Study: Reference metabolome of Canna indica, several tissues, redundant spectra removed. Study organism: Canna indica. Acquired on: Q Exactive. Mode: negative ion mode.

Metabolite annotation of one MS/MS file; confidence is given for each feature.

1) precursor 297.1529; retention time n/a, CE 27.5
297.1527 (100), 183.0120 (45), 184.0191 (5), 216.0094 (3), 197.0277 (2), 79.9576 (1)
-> Ion C16H25O3S-, likely [M-H]- of C16H26O3S; structure open.
Possible structures for C16H26O3S [M-H]- (probability): 0.19 4-decan-3-ylbenzenesulfonic acid, CCCCCCCC(CC)c1ccc(S(=O)(=O)O)cc1; 0.07 4-decan-2-ylbenzenesulfonic acid, CCCCCCCCC(C)c1ccc(S(=O)(=O)O)cc1; 0.05 4-decylbenzenesulfonic acid, CCCCCCCCCCc1ccc(S(=O)(=O)O)cc1; 0.04 4-decan-5-ylbenzenesulfonic acid, CCCCCC(CCCC)c1ccc(S(=O)(=O)O)cc1; 0.04 C10-LAS, CCCCCCC(CCC)c1ccc(S(=O)(=O)O)cc1; 0.61 something else

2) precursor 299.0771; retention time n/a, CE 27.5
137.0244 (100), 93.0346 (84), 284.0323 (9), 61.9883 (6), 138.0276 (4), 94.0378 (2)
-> Main product ions: 137.0244 C7H5O3-, 93.0346 C6H5O-. Ion C13H15O8-, likely [M-H]- of C13H16O8; structure open. Class: Organooxygen compounds.
Possible structures for C13H16O8 [M-H]- (probability): 0.15 Benzoic acid + 1O, O-Hex, O=C(O)c1ccc(OC2OC(CO)C(O)C(O)C2O)cc1; 0.85 something else

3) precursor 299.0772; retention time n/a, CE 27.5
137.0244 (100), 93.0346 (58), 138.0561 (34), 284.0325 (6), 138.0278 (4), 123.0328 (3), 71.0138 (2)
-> Fragment formulas: 137.0244 C7H5O3-, 93.0346 C6H5O-. Ion C13H15O8-, likely [M-H]- of C13H16O8; structure open. Class: Organooxygen compounds.
Possible structures for C13H16O8 [M-H]- (probability): 0.15 Benzoic acid + 1O, O-Hex, O=C(O)c1ccc(OC2OC(CO)C(O)C(O)C2O)cc1; 0.85 something else

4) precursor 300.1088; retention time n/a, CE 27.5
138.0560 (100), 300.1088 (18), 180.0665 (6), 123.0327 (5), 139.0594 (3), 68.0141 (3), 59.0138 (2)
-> Fragment formulas: 180.0665 C9H10NO3-, 138.0560 C7H8NO2-. Composition C13H18NO7-; not identified further.

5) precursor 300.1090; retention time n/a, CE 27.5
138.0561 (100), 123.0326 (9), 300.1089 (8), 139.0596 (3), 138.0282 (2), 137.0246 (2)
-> Composition C13H18NO7-; not identified further.

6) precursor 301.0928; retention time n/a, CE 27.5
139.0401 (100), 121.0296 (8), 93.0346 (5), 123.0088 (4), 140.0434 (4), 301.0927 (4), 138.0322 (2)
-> Peaks explained: 139.0401 C7H7O3-, 121.0296 C7H5O2-. Ion C13H17O8-, likely [M-H]- of C13H18O8; structure open. Class: Organooxygen compounds.
Possible structures for C13H18O8 [M-H]- (probability): 0.07 Calleryanin, OCc1ccc(OC2OC(CO)C(O)C(O)C2O)c(O)c1; 0.03 OCc1ccc(O)c(OC2OC(CO)C(O)C(O)C2O)c1 (in silico); 0.90 something else

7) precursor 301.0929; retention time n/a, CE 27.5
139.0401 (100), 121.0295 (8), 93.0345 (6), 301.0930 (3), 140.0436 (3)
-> Ion C13H17O8-, likely [M-H]- of C13H18O8; structure open. Class: Organooxygen compounds.
Possible structures for C13H18O8 [M-H]- (probability): 0.07 Calleryanin, OCc1ccc(OC2OC(CO)C(O)C(O)C2O)c(O)c1; 0.03 OCc1ccc(O)c(OC2OC(CO)C(O)C(O)C2O)c1 (in silico); 0.90 something else

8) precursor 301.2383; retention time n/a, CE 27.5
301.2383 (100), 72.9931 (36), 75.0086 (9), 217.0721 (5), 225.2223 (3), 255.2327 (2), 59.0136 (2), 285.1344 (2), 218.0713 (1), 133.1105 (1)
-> Composition C17H33O4-; not identified further. Class: Fatty Acyls.

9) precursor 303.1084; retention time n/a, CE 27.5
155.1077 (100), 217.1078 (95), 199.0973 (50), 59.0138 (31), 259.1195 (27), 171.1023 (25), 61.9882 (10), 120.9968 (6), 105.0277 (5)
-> Composition C13H19O8-; not identified further. Class: Carboxylic acids and derivatives.

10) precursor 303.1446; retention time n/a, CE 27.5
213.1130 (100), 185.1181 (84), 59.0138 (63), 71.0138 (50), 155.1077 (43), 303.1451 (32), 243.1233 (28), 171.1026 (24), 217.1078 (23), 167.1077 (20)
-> Composition C14H23O7-; not identified further.

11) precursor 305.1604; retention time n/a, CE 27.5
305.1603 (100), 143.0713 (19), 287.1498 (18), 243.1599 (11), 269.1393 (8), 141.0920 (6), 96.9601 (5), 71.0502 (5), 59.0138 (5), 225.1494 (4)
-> Ion C14H25O7-, likely [M-H]- of C14H26O7; structure open.

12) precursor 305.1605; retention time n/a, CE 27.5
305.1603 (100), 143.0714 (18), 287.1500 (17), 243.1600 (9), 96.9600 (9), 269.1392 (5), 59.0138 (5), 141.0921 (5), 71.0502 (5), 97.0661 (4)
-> Main product ions: 143.0714 C7H11O3-, 141.0921 C8H13O2-, 97.0661 C6H9O-, 71.0502 C4H7O-, 59.0138 C2H3O2-. Composition C14H25O7-; not identified further.

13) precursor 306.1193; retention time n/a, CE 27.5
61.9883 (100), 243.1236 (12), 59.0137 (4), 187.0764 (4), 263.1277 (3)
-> Composition C12H20NO8-; not identified further.

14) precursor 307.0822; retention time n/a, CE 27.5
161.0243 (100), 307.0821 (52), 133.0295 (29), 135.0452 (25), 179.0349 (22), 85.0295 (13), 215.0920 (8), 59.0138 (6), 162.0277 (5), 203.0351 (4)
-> Ion C15H15O7-, likely [M-H]- of C15H16O7; structure open.

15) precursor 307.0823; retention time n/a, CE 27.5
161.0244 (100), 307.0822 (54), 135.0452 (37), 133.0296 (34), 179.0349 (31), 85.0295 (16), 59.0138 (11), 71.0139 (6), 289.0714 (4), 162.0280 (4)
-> Ion C15H15O7-, likely [M-H]- of C15H16O7; structure open. Class: Cinnamic acids and derivatives.

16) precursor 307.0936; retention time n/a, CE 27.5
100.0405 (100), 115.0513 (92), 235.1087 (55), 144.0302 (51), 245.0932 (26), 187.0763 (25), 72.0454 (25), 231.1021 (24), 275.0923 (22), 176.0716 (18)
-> Composition C14H15N2O6-; not identified further.

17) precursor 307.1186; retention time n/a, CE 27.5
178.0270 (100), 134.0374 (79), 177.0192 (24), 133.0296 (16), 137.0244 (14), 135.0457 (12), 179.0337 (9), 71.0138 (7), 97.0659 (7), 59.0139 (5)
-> Ion C16H19O6-, likely [M-H]- of C16H20O6; structure open. Class: Cinnamic acids and derivatives.

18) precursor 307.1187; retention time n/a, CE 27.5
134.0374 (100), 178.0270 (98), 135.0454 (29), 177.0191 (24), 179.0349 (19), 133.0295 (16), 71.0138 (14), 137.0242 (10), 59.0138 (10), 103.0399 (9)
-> Ion C16H19O6-, likely [M-H]- of C16H20O6; structure open. Class: Cinnamic acids and derivatives.

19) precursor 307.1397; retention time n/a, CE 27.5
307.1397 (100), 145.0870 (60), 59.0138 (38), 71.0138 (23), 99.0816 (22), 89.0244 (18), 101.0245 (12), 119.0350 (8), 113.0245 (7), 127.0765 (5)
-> Fragment formulas: 145.0870 C7H13O3-, 99.0816 C6H11O-, 71.0138 C3H3O2-, 59.0138 C2H3O2-. Ion C13H23O8-, likely [M-H]- of C13H24O8; structure open. Class: Fatty Acyls.

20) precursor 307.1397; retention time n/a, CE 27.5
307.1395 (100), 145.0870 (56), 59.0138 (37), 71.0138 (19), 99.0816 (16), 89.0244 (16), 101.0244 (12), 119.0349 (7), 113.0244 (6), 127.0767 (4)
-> Fragment formulas: 145.0870 C7H13O3-, 99.0816 C6H11O-, 71.0138 C3H3O2-, 59.0138 C2H3O2-. Composition C13H23O8-; not identified further.

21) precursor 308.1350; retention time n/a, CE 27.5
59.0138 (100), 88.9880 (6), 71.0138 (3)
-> Main product ions: 88.9880 C2HO4-, 59.0138 C2H3O2-. Ion formula probably C12H22NO8-.

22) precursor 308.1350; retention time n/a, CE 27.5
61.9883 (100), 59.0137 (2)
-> Composition C12H22NO8-; not identified further.

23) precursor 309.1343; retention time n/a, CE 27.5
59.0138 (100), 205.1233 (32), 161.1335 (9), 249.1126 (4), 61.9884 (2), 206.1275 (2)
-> Fragment formulas: 205.1233 C13H17O2-, 161.1335 C12H17-, 59.0138 C2H3O2-. Ion C16H21O6-, likely [M-H]- of C16H22O6; structure open.

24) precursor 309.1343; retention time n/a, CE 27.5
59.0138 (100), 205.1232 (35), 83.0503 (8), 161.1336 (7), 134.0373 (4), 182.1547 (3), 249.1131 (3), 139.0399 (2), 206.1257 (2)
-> Ion C16H21O6-, likely [M-H]- of C16H22O6; structure open.

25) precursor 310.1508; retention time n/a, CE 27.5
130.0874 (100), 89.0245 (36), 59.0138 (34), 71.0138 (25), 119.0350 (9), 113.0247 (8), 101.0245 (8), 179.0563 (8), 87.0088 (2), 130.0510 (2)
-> Ion formula probably C12H24NO8-.

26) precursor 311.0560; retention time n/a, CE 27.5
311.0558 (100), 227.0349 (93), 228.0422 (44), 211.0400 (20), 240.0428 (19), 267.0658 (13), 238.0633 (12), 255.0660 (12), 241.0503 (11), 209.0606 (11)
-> Composition C17H11O6-; not identified further.

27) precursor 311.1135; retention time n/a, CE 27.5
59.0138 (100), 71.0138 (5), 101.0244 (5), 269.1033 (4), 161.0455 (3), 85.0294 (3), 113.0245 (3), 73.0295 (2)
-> Level 3: related to the [M-H]- ion of Salidroside, OCC1OC(OCCc2ccc(O)cc2)C(O)C(O)C1O, with +C (+12.0000 Da). Ion C15H19O7-, neutral C15H20O7. The scaffold is a hypothesis.

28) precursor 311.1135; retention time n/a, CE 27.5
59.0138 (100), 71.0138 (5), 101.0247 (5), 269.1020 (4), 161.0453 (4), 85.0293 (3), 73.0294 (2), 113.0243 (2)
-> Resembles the [M-H]- spectrum of Salidroside (OCC1OC(OCCc2ccc(O)cc2)C(O)C(O)C1O, m/z 299.1136); the precursor differs by +C. So [M-H]- of C15H20O7. The scaffold is a hypothesis.

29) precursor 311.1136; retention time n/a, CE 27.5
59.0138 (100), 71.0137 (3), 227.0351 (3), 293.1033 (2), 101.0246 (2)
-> Ion C15H19O7-, likely [M-H]- of C15H20O7; structure open.
Possible structures for C15H20O7 [M-H]- (probability): 0.20 CC(=O)OCC1OC(OCc2ccccc2)C(O)C(O)C1O; 0.80 something else

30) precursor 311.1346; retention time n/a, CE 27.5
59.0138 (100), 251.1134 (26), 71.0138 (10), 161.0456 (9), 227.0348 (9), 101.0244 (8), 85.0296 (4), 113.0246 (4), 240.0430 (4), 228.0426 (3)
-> Composition C12H23O9-; not identified further.
